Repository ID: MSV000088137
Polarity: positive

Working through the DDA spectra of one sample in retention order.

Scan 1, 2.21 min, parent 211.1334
[57.0340,56] [C3H5O+ loss of C9H14O2];[59.0496,783] [C3H7O+ loss of C9H12O2];[60.0529,49];[71.0494,111] [C4H7O+ loss of C8H12O2];[93.0699,110] [C7H9+ loss of C5H10O3];[95.0491,263] [C6H7O+ loss of C6H12O2];[95.0855,51] [C7H11+ loss of C5H8O3];[99.0441,1000] [C5H7O2+ loss of C7H12O];[100.0474,58];[105.0337,44] [C7H5O+ loss of C5H14O2];[107.0856,61] [C8H11+ loss of C4H8O3];[109.0649,218] [C7H9O+ loss of C5H10O2];[109.1013,45] [C8H13+ loss of C4H6O3];[117.0911,136] [C6H13O2+ loss of C6H6O];[123.0807,47] [C8H11O+ loss of C4H8O2];[133.1015,94] [C10H13+ loss of C2H6O3];[135.0807,368] [C9H11O+ loss of C3H8O2];[136.0841,30];[149.0598,87] [C9H9O2+ loss of C3H10O];[151.1119,101] [C10H15O+ loss of C2H4O2];[153.0912,119] [C9H13O2+ loss of C3H6O];[169.1224,229] [C10H17O2+ loss of C2H2O];[175.1119,74] [C12H15O+ loss of 2 H2O];[193.1230,43] [C12H17O2+ loss of H2O];[193.1340,113];[193.1439,54];[211.1332,45] [C12H19O3+ (precursor)]
Result: Composition C12H19O3+; not identified further.

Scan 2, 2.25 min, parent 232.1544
[58.0656,182];[67.0546,85] [C5H7+ loss of C6H15NO4];[91.0542,96] [C7H7+ loss of C4H15NO4];[93.0700,133] [C7H9+ loss of C4H13NO4];[95.0856,92] [C7H11+ loss of C4H11NO4];[97.0649,164] [C6H9O+ loss of C5H13NO3];[99.0440,100] [C5H7O2+ loss of C6H15NO2];[101.0599,101] [C5H9O2+ loss of C6H13NO2];[109.1013,102] [C8H13+ loss of C3H9NO4];[111.0806,553] [C7H11O+ loss of C4H11NO3];[118.0500,126];[123.0806,152] [C8H11O+ loss of C3H11NO3];[125.0597,228] [C7H9O2+ loss of C4H13NO2];[133.1015,185] [C10H13+ loss of CH9NO4];[137.0965,191] [C9H13O+ loss of C2H9NO3];[138.0917,217];[139.0756,1000] [C8H11O2+ loss of C3H11NO2];[151.0755,153] [C9H11O2+ loss of C2H11NO2];[154.1227,195] [C9H16NO+ loss of C2H6O3];[156.1021,198] [C8H14NO2+ loss of C3H8O2];[157.0860,213] [C8H13O3+ loss of C3H9NO];[158.0965,221];[166.1229,80] [C10H16NO+ loss of CH6O3];[167.0704,404];[170.1177,591] [C9H16NO2+ loss of C2H6O2];[172.1332,794] [C9H18NO2+ loss of C2H4O2];[179.1069,153] [C11H15O2+ loss of 2 H2O + NH3];[184.1336,99] [C10H18NO2+ loss of CH4O2];[185.0812,82];[188.1287,103] [C9H18NO3+ loss of C2H4O];[197.1175,210] [C11H17O3+ loss of H2O + NH3];[199.0971,179];[214.0860,82];[216.1592,312];[217.1069,151];[232.1543,305] [C11H22NO4+ (precursor)]
Result: Composition C11H22NO4+; not identified further.

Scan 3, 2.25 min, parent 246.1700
[58.0656,51];[71.0493,105] [C4H7O+ loss of C8H17NO3];[86.0965,110];[93.0699,87] [C7H9+ loss of C5H15NO4];[95.0492,512] [C6H7O+ loss of C6H17NO3];[95.0856,158] [C7H11+ loss of C5H13NO4];[99.0441,1000] [C5H7O2+ loss of C7H17NO2];[100.0474,52];[106.0864,312];[107.0491,49] [C7H7O+ loss of C5H17NO3];[107.0857,66] [C8H11+ loss of C4H13NO4];[109.0649,362] [C7H9O+ loss of C5H15NO3];[111.0805,53] [C7H11O+ loss of C5H13NO3];[123.0806,92] [C8H11O+ loss of C4H13NO3];[124.0872,276];[132.0292,51];[133.1014,212] [C10H13+ loss of C2H11NO4];[135.0807,515] [C9H11O+ loss of C3H13NO3];[136.0841,67];[151.0754,64] [C9H11O2+ loss of C3H13NO2];[151.1119,309] [C10H15O+ loss of C2H9NO3];[153.0911,530] [C9H13O2+ loss of C3H11NO2];[154.0946,57];[165.0911,71] [C10H13O2+ loss of C2H11NO2];[169.1224,413] [C10H17O2+ loss of C2H7NO2];[170.1256,71];[175.1119,239] [C12H15O+ loss of H9NO3];[183.1017,113] [C10H15O3+ loss of C2H9NO];[193.1227,467] [C12H17O2+ loss of 2 H2O + NH3];[194.1264,57];[202.0867,184];[211.0968,58];[211.1331,618] [C12H19O3+ loss of H2O + NH3];[212.1366,84];[229.1434,68] [C12H21O4+ loss of NH3];[246.1703,55] [C12H24NO4+ (precursor)]
Result: Composition C12H24NO4+; not identified further.

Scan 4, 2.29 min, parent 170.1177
[55.0183,45] [C3H3O+ loss of C6H13NO];[55.0547,52] [C4H7+ loss of C5H9NO2];[67.0545,48] [C5H7+ loss of C4H9NO2];[69.0702,45] [C5H9+ loss of C4H7NO2];[71.0494,53] [C4H7O+ loss of C5H9NO];[79.0544,55] [C6H7+ loss of C3H9NO2];[81.0700,83] [C6H9+ loss of C3H7NO2];[83.0856,74] [C6H11+ loss of C3H5NO2];[85.0649,57] [C5H9O+ loss of C4H7NO];[89.0710,38];[93.0699,169] [C7H9+ loss of C2H7NO2];[95.0490,45] [C6H7O+ loss of C3H9NO];[95.0855,135] [C7H11+ loss of C2H5NO2];[97.0648,1000] [C6H9O+ loss of C3H7NO];[99.0440,150] [C5H7O2+ loss of C4H9N];[100.1121,193] [C6H14N+ loss of C3H2O2];[107.0856,155] [C8H11+ loss of CH5NO2];[109.0648,112] [C7H9O+ loss of C2H7NO];[109.1012,51] [C8H13+ loss of CH3NO2];[110.0601,86] [C6H8NO+ loss of C3H8O];[110.0964,75] [C7H12N+ loss of C2H4O2];[111.0441,79] [C6H7O2+ loss of C3H9N];[111.0805,240] [C7H11O+ loss of C2H5NO];[123.0806,122] [C8H11O+ loss of CH5NO];[124.0841,41];[125.0963,150] [C8H13O+ loss of CH3NO];[130.9668,55];[135.0806,95] [C9H11O+ loss of H2O + NH3];[138.0916,166] [C8H12NO+ loss of CH4O];[139.0756,141] [C8H11O2+ loss of CH5N];[140.1073,62] [C8H14NO+ loss of CH2O];[142.1466,45];[148.9771,55];[151.0754,40];[153.0911,140] [C9H13O2+ loss of NH3];[170.1176,119] [C9H16NO2+ (precursor)]
Result: Composition C9H16NO2+; not identified further.

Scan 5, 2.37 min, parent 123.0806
[56.9653,163];[61.0077,38];[67.0546,83] [C5H7+ loss of C3H4O];[70.0129,224];[79.0181,623] [C5H3O+ loss of C3H8];[79.0544,67] [C6H7+ loss of C2H4O];[80.0496,28];[81.0701,114] [C6H9+ loss of C2H2O];[82.0139,24];[84.0445,21];[88.0232,249];[93.0697,21];[94.0652,136];[95.0492,184] [C6H7O+ loss of C2H4];[95.0855,145] [C7H11+ loss of CO];[96.0445,82];[96.0807,49];[100.0244,94];[105.0700,41] [C8H9+ loss of H2O];[112.0394,22];[123.0807,1000] [C8H11O+ (precursor)]
Result: Ion C8H11O+, likely [M+H]+ of C8H10O; structure open.
